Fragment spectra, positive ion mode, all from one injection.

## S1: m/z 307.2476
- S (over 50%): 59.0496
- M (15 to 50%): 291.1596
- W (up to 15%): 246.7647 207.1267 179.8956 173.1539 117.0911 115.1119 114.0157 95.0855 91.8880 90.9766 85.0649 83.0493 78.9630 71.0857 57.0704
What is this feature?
Assigned ions: 173.1539 C10H21O2+, 117.0911 C6H13O2+, 115.1119 C7H15O+, 95.0855 C7H11+, 59.0496 C3H7O+, 57.0704 C4H9+. Likely formula C16H34O5 ([M+H]+, ion C16H35O5+). Class: Organooxygen compounds. (p = 0.94). RT = 4.5 min.
Structure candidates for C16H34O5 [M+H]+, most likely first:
CCCCOCC(C)OCC(C)OCC(C)OCC(C)O, p=0.30
3-[3-[3-(3-butoxypropoxy)propoxy]propoxy]propan-1-ol, CCCCOCCCOCCCOCCCOCCCO, p=0.24
2-[2-[2-(2-butoxypropoxy)propoxy]propoxy]propan-1-ol, CCCCOC(C)COC(C)COC(C)COC(C)CO, p=0.05
something else, p=0.41

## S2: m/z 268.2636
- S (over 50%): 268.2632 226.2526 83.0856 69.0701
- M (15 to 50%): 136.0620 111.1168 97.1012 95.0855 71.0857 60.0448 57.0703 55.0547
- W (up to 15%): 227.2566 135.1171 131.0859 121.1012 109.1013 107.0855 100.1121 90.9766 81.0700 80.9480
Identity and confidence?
Ion formula C17H34NO+; adduct and structure open. (p = 0.99). RT = 4.5 min

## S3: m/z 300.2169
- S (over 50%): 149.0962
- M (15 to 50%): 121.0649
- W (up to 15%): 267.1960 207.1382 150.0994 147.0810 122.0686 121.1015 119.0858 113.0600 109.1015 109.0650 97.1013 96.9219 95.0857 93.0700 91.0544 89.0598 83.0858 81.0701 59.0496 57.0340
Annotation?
Likely formula C16H26O4 ([M+NH4]+, ion C16H30NO4+). (p = 0.98). RT = 4.6 min

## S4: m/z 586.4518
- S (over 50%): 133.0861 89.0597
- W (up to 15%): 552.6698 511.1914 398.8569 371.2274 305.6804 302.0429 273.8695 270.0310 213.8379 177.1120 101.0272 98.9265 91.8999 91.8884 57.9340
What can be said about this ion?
Likely formula C29H60O10 ([M+NH4]+, ion C29H64NO10+). Class: Organooxygen compounds. (p = 0.93). RT = 4.6 min.
Structure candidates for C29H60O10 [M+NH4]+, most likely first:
CCCCCCCCCCCOCCOCCOCCOCCOCCOCCOCCOCCOCCO, p=0.13
something else, p=0.87

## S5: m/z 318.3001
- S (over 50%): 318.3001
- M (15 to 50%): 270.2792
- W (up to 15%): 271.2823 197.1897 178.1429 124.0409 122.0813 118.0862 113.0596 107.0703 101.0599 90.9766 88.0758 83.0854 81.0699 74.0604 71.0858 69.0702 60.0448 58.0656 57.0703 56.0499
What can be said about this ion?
Ion formula C18H40NO3+; adduct and structure open. Class: Organonitrogen compounds. (p = 0.98). RT = 4.7 min

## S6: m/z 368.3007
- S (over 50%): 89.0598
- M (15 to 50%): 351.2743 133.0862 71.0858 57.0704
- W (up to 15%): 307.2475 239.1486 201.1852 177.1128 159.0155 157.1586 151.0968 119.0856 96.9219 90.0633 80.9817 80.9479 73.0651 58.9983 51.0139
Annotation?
Likely formula C18H38O6 ([M+NH4]+, ion C18H42NO6+). Class: Organooxygen compounds. (p = 0.98). RT = 4.7 min.
Structure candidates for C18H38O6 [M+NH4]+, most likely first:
3,6,9,12,15-Pentaoxatricosan-1-ol, CCCCCCCCOCCOCCOCCOCCOCCO, p=0.29
CCC(C)CCCCOCCOCCOCCOCCOCCO, p=0.11
something else, p=0.60

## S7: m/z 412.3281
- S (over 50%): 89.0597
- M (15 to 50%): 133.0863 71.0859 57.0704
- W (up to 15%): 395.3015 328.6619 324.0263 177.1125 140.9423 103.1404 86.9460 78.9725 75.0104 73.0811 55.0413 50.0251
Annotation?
Fragments: 133.0863 C6H13O3+, 89.0597 C4H9O2+, 71.0859 C5H11+, 57.0704 C4H9+. Likely formula C20H42O7 ([M+NH4]+, ion C20H46NO7+). Class: Organooxygen compounds. (p = 0.96). RT = 4.7 min.
Structure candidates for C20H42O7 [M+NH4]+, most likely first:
CCCCCCCCOCCOCCOCCOCCOCCOCCO, p=0.47
CCCCC(CC)COCCOCCOCCOCCOCCOCCO, p=0.04
something else, p=0.49

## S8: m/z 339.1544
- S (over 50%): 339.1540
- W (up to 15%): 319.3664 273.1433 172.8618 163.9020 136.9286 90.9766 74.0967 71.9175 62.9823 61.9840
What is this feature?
No annotation. RT = 4.8 min

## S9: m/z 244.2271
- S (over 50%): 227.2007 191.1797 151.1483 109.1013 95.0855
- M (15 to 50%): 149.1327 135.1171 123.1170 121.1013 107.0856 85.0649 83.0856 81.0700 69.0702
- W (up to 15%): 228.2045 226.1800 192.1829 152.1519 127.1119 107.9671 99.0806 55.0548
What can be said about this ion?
Ion formula C14H30NO2+; adduct and structure open. (p = 1.00). RT = 4.8 min

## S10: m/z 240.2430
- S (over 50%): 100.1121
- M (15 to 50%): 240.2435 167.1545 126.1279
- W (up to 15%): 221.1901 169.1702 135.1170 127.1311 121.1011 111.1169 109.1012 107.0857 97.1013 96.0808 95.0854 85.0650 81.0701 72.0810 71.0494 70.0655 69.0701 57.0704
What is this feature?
Ion formula C14H30N3+; adduct and structure open. (p = 0.99). RT = 4.9 min

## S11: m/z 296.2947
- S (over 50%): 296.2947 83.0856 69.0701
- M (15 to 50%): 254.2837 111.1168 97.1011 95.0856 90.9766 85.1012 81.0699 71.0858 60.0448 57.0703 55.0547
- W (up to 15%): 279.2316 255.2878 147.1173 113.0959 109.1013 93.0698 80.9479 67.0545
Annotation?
Ion formula C19H38NO+; adduct and structure open. (p = 1.00). RT = 4.9 min

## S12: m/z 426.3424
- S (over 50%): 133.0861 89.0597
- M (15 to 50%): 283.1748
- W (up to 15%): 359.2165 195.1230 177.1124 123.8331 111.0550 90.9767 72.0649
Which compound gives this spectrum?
Likely formula C21H44O7 ([M+NH4]+, ion C21H48NO7+). Class: Organooxygen compounds. (p = 0.92). RT = 4.9 min.
Structure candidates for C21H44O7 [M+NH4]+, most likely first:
CCCCCCC(CC)OCCOCCOCCOCCOCCOCCO, p=0.07
CCCCCCCC(C)OCCOCCOCCOCCOCCOCCO (in silico), p=0.06
CCCCCCCCCOCCOCCOCCOCCOCCOCCO, p=0.05
CCCCC(CCCC)OCCOCCOCCOCCOCCOCCO (in silico), p=0.04
CCCCCC(CCC)OCCOCCOCCOCCOCCOCCO, p=0.03
something else, p=0.75

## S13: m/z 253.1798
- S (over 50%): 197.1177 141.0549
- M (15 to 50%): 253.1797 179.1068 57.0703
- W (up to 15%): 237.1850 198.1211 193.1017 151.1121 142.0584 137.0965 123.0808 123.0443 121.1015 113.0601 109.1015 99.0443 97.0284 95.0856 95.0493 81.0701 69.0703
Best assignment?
Main product ions: 197.1177 C11H17O3+, 179.1068 C11H15O2+, 141.0549 C7H9O3+, 123.0443 C7H7O2+, 97.0284 C5H5O2+, 57.0703 C4H9+. Ion formula C15H25O3+; adduct and structure open. (p = 1.00). RT = 5.0 min

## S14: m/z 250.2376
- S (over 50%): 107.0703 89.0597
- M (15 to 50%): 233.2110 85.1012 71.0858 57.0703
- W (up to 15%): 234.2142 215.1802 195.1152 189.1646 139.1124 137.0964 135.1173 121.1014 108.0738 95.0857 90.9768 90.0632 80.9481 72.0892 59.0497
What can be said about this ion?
Fragment formulas: 233.2110 C13H29O3+, 107.0703 C4H11O3+, 85.1012 C6H13+, 71.0858 C5H11+, 57.0703 C4H9+. Likely formula C13H28O3 ([M+NH4]+, ion C13H32NO3+). Class: Organooxygen compounds. (p = 0.99). RT = 5.0 min.
Structure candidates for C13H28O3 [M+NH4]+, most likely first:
2-(2-nonoxyethoxy)ethanol, CCCCCCCCCOCCOCCO, p=0.41
2-[2-(7-methyloctoxy)ethoxy]ethanol, CC(C)CCCCCCOCCOCCO, p=0.09
2-[2-(6-methyloctoxy)ethoxy]ethanol, CCC(C)CCCCCOCCOCCO, p=0.04
something else, p=0.46

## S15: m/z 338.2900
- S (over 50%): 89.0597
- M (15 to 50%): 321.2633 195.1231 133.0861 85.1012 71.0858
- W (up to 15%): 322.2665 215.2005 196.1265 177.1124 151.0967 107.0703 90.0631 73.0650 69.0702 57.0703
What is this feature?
Fragment formulas: 321.2633 C17H37O5+, 195.1231 C8H19O5+, 151.0967 C6H15O4+, 85.1012 C6H13+, 71.0858 C5H11+, 57.0703 C4H9+. Likely formula C17H36O5 ([M+NH4]+, ion C17H40NO5+). Class: Organooxygen compounds. (p = 1.00). RT = 5.1 min.
Structure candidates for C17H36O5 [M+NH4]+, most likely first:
2-[2-[2-(2-nonoxyethoxy)ethoxy]ethoxy]ethanol, CCCCCCCCCOCCOCCOCCOCCO, p=0.29
2-[2-[2-[2-(7-methyloctoxy)ethoxy]ethoxy]ethoxy]ethanol, CC(C)CCCCCCOCCOCCOCCOCCO, p=0.18
2-[2-[2-[2-(6-methyloctoxy)ethoxy]ethoxy]ethoxy]ethanol, CCC(C)CCCCCOCCOCCOCCOCCO, p=0.09
something else, p=0.44

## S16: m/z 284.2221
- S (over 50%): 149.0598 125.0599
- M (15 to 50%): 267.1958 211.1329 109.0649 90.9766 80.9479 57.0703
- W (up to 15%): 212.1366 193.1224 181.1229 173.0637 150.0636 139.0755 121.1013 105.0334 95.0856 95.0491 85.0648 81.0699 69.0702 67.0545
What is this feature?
Peaks explained: 211.1329 C12H19O3+, 149.0598 C9H9O2+, 125.0599 C7H9O2+, 57.0703 C4H9+. Likely formula C16H26O3 ([M+NH4]+, ion C16H30NO3+). (p = 0.95). RT = 5.1 min

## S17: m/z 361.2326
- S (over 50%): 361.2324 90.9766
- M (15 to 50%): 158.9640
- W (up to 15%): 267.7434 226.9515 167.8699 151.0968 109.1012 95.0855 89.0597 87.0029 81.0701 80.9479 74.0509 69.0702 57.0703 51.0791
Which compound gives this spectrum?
No annotation. RT = 5.1 min

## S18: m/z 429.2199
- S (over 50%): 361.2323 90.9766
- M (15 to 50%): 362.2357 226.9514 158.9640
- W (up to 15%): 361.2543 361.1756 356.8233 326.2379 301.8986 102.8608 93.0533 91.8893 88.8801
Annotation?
Not annotated. RT = 5.1 min

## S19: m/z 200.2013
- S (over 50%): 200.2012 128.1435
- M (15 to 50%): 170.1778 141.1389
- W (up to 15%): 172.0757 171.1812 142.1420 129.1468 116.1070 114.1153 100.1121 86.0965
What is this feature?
Likely formula C12H25NO ([M+H]+, ion C12H26NO+). (p = 0.93). RT = 5.1 min

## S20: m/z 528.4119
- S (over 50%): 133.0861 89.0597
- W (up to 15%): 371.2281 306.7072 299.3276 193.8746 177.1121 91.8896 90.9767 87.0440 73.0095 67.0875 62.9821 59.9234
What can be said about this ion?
Likely formula C26H54O9 ([M+NH4]+, ion C26H58NO9+). Class: Organooxygen compounds. (p = 0.96). RT = 5.2 min.
Structure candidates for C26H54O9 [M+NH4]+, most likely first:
CCCCCCCCCCOCCOCCOCCOCCOCCOCCOCCOCCO, p=0.12
CCCCCCC(CCC)OCCOCCOCCOCCOCCOCCOCCOCCO, p=0.07
CCCCCCCCC(C)OCCOCCOCCOCCOCCOCCOCCOCCO (in silico), p=0.04
something else, p=0.77

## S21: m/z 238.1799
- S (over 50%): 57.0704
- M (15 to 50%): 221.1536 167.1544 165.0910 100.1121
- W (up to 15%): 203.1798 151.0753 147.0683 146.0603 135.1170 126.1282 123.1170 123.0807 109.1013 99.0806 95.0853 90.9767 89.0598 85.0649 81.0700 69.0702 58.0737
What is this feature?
Ion formula C14H24NO2+; adduct and structure open. (p = 1.00). RT = 5.3 min

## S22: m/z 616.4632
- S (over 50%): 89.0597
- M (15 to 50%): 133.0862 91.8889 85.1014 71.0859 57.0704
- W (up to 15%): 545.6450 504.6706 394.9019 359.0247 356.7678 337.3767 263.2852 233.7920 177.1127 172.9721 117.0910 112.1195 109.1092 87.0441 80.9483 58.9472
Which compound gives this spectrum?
Likely formula C30H62O11 ([M+NH4]+, ion C30H66NO11+). Class: Organooxygen compounds. (p = 0.93). RT = 5.3 min.
Structure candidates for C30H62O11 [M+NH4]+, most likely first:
CCCCCCCCCCOCCOCCOCCOCCOCCOCCOCCOCCOCCOCCO, p=0.48
CC(C)CCCCCCCOCCOCCOCCOCCOCCOCCOCCOCCOCCOCCO (in silico), p=0.03
something else, p=0.49

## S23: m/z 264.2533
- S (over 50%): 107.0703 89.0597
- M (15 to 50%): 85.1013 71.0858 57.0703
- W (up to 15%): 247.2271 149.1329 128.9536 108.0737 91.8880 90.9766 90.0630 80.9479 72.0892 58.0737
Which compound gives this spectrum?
Likely formula C14H30O3 ([M+NH4]+, ion C14H34NO3+). Class: Organooxygen compounds. (p = 0.96). RT = 5.4 min.
Structure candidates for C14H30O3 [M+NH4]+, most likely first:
2-(2-decoxyethoxy)ethanol, CCCCCCCCCCOCCOCCO, p=0.40
2-[2-(8-methylnonoxy)ethoxy]ethanol, CC(C)CCCCCCCOCCOCCO, p=0.09
2-[2-(7-methylnonoxy)ethoxy]ethanol, CCC(C)CCCCCCOCCOCCO, p=0.04
2-[2-(3-methylnonoxy)ethoxy]ethanol, CCCCCCC(C)CCOCCOCCO, p=0.03
something else, p=0.44

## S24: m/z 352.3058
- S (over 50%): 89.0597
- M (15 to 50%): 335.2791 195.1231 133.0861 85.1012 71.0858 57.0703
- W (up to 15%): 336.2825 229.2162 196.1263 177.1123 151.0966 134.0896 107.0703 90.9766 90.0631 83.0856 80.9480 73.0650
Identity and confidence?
Fragment formulas: 335.2791 C18H39O5+, 195.1231 C8H19O5+, 85.1012 C6H13+, 71.0858 C5H11+. Likely formula C18H38O5 ([M+NH4]+, ion C18H42NO5+). Class: Organooxygen compounds. (p = 0.96). RT = 5.4 min.
Structure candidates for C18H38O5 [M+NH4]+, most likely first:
2-[2-[2-(2-decoxyethoxy)ethoxy]ethoxy]ethanol, CCCCCCCCCCOCCOCCOCCOCCO, p=0.37
2-[2-[2-[2-(8-methylnonoxy)ethoxy]ethoxy]ethoxy]ethanol, CC(C)CCCCCCCOCCOCCOCCOCCO, p=0.05
something else, p=0.58

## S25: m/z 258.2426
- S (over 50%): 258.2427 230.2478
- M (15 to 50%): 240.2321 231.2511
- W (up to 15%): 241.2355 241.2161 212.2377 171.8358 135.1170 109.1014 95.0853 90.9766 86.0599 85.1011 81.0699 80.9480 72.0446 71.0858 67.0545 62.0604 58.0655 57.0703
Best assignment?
Fragment formulas: 240.2321 C15H30NO+, 230.2478 C14H32NO+, 57.0703 C4H9+. Likely formula C15H31NO2 ([M+H]+, ion C15H32NO2+). Class: Carboxylic acids and derivatives. (p = 0.92). RT = 5.4 min.
Structure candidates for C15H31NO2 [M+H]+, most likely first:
CCCCCCCCCCCCN(C=O)CCO (in silico), p=0.20
something else, p=0.80

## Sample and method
MS platform: Q Exactive
Run type: blank
Dataset: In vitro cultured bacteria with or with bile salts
